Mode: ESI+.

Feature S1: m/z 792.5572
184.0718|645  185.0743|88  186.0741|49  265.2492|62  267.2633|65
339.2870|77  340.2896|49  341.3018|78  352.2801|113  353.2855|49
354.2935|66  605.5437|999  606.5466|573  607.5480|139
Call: Formula only (level 4): ion C45H79NO8P+; adduct uncertain. tR 651 s.
Peak formulas, by exact mass: 606.5466 C38H72NO4+; 184.0718 C9H12O4+•

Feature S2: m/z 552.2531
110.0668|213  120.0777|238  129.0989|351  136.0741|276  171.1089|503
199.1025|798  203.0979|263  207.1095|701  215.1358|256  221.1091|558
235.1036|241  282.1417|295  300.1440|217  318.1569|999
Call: Not annotated. tR 139 s.

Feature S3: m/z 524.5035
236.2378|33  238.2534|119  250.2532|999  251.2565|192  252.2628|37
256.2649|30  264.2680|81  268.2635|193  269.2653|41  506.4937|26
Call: Likely formula C33H65NO3 ([M+H]+, ion C33H66NO3+). Class: Sphingolipids. tR 754 s.
Peak formulas, by exact mass: 268.2635 C17H34NO+; 264.2680 C18H34N+; 250.2532 C17H32N+; 238.2534 C16H32N+

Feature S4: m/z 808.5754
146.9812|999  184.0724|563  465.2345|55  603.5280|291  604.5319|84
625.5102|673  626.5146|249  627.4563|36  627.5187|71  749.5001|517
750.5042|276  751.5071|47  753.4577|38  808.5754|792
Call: Level 3: C44H84NO8P | [M+Na]+ | PC 36:2 or isomer. Class: phosphatidylcholine. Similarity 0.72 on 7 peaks. tR 560 s.
Peak formulas, by exact mass: 808.5754 C44H84NNaO8P+ precursor; 146.9812 C2H5NaO4P+

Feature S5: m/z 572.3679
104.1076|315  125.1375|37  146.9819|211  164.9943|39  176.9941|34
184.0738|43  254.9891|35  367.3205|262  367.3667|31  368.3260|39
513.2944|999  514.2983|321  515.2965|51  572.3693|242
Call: Likely formula C28H56NO7P ([M+Na]+, ion C28H56NNaO7P+). Class: Glycerophospholipids. tR 423 s.
Peak formulas, by exact mass: 572.3693 C28H56NNaO7P+ precursor; 513.2944 C25H47NaO7P+; 146.9819 C2H5NaO4P+; 104.1076 C5H14NO+

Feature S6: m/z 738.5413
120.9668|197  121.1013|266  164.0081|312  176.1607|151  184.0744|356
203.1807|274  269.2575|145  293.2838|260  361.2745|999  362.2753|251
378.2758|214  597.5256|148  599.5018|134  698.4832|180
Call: Ion formula C42H77NO7P+; adduct and structure open. Class: Glycerophospholipids. tR 755 s.
Peak formulas, by exact mass: 599.5018 C39H67O4+; 597.5256 C40H69O3+; 378.2758 C19H41NO4P+; 361.2745 C23H37O3+; 293.2838 C20H37O+; 203.1807 C15H23+; 184.0744 C5H15NO4P+; 121.1013 C9H13+

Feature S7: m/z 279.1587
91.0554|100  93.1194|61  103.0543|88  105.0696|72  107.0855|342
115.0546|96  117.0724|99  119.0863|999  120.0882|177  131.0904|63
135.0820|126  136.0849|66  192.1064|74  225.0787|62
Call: Ion formula C16H23O4+; adduct and structure open. tR 278 s.
Peak formulas, by exact mass: 119.0863 C9H11+; 115.0546 C9H7+; 107.0855 C8H11+; 105.0696 C8H9+; 103.0543 C8H7+

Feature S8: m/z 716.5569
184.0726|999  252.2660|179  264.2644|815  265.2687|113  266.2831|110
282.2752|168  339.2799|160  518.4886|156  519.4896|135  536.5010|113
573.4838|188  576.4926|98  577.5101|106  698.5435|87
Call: [M+H]+ of PC O-32:2, C40H78NO7P (rule-based lipid annotation). tR 694 s.
Peak formulas, by exact mass: 536.5010 C34H66NO3+; 266.2831 C18H36N+; 184.0726 C5H15NO4P+

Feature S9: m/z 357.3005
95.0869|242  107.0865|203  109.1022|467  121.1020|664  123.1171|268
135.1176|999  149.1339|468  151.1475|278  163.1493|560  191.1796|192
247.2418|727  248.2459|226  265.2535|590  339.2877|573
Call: Level 3: C21H40O4 | [M+H]+ | MG 18:1 or isomer. The chain is known only by its carbons and double bonds. tR 499 s.
Peak formulas, by exact mass: 339.2877 C21H39O3+; 265.2535 C18H33O+; 247.2418 C18H31+; 191.1796 C14H23+; 151.1475 C11H19+; 135.1176 C10H15+; 123.1171 C9H15+; 121.1020 C9H13+; 109.1022 C8H13+; 107.0865 C8H11+

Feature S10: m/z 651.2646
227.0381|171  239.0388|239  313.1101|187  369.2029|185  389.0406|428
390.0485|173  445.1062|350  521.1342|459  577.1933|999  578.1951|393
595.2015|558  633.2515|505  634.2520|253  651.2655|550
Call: C32H34F3N8O4+ fits the precursor and fragments; [M+H]+ of C32H33F3N8O4. Structure not assigned. tR 531 s.
Peak formulas, by exact mass: 651.2655 C32H34F3N8O4+ precursor; 633.2515 C32H32F3N8O3+; 595.2015 C28H26F3N8O4+; 577.1933 C28H24F3N8O3+; 521.1342 C26H18F3N5O4+•

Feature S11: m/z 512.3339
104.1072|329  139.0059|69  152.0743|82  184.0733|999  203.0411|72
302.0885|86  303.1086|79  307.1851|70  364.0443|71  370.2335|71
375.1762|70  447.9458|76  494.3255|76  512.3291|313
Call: Ion formula C24H51NO8P+; adduct and structure open. tR 311 s.
Peak formulas, by exact mass: 512.3291 C24H51NO8P+ precursor; 494.3255 C24H49NO7P+; 370.2335 C16H37NO6P+; 184.0733 C5H15NO4P+; 104.1072 C5H14NO+

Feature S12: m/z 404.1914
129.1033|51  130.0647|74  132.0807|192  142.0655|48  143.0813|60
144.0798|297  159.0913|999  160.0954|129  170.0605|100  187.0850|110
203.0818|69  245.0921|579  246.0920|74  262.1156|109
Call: Likely formula C19H25N5O5 ([M+H]+, ion C19H26N5O5+). Class: Polypeptides. tR 132 s.
Peak formulas, by exact mass: 262.1156 C8H16N5O5+; 246.0920 C17H12NO+; 245.0921 C13H13N2O3+; 203.0818 C11H11N2O2+; 170.0605 C11H8NO+; 159.0913 C10H11N2+; 144.0798 C10H10N+; 143.0813 C6H11N2O2+; 142.0655 C10H8N+; 132.0807 C9H10N+; 130.0647 C9H8N+; 129.1033 C6H13N2O+
Structure candidates for C19H25N5O5 [M+H]+, most likely first: CC(N)C(=O)NC(C)C(=O)NC(Cc1c[nH]c2ccccc12)C(=O)NCC(=O)O (in silico): 0.22; not listed: 0.78

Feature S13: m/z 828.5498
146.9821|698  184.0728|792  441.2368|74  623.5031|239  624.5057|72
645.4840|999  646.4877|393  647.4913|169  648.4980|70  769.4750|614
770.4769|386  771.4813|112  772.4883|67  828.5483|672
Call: Ion formula C46H80NNaO8P+; adduct and structure open. Class: Glycerophospholipids. tR 719 s.
Peak formulas, by exact mass: 828.5483 C46H80NNaO8P+ precursor; 772.4883 C42H72NNaO8P+; 770.4769 C42H70NNaO8P+; 769.4750 C43H71NaO8P+; 146.9821 C2H5NaO4P+

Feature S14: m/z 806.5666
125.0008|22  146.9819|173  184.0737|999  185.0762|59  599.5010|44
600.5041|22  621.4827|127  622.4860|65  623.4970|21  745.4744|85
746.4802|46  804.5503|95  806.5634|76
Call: Likely formula C46H80NO8P ([M+H]+, ion C46H81NO8P+). Class: Glycerophospholipids. tR 703 s.
Peak formulas, by exact mass: 806.5634 C46H81NO8P+ precursor; 622.4860 C40H64NO4+; 621.4827 C34H70O7P+; 599.5010 C39H67O4+; 184.0737 C5H15NO4P+

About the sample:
Organism or sample type: Homo sapiens
Mass spectrometer: maXis
Preparation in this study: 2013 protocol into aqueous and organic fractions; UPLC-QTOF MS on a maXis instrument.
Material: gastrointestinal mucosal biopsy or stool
Method: organic extract, maXis
Data set: Human dataset
MassIVE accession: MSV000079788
